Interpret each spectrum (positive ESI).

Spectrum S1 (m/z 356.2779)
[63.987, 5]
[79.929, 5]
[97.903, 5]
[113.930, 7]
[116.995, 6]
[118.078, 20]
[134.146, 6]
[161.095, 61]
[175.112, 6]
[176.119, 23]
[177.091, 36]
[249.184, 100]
No annotation. Retention 14.6 min.

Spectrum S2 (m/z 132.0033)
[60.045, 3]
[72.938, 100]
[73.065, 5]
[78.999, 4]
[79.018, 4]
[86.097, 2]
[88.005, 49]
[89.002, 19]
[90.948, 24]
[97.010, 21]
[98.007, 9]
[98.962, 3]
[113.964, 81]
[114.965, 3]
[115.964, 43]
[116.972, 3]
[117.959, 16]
Unknown. Retention 14.6 min.

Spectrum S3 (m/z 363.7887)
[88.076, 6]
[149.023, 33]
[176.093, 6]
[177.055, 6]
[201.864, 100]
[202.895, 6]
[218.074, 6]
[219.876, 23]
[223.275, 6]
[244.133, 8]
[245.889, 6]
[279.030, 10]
Unknown. Retention 14.7 min.

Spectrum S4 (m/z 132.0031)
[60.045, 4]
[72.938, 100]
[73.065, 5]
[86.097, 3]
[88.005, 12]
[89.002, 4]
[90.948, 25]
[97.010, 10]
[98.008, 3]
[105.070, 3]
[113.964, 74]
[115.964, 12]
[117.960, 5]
Unknown. Retention 14.9 min.

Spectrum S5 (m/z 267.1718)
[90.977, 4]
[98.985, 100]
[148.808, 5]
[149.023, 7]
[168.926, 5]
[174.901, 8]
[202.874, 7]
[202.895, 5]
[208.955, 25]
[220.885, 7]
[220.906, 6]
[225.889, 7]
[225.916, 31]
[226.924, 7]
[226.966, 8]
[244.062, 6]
Ion formula C12H28O4P+; adduct and structure open. (p = 0.94). Retention 15.0 min.
Fragment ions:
  98.985 = H4O4P+
Structure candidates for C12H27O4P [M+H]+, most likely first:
  0.13 Tributyl phosphate, CCCCOP(=O)(OCCCC)OCCCC
  0.06 Triisobutyl phosphate, CC(C)COP(=O)(OCC(C)C)OCC(C)C
  0.81 something else

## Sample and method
Listed for the study as a whole: Bacteria, Fungi
Acquired on: Q Exactive Plus
Run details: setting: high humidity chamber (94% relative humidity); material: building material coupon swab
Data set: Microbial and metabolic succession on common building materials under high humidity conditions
Tags: metabolomics, built environment
MassIVE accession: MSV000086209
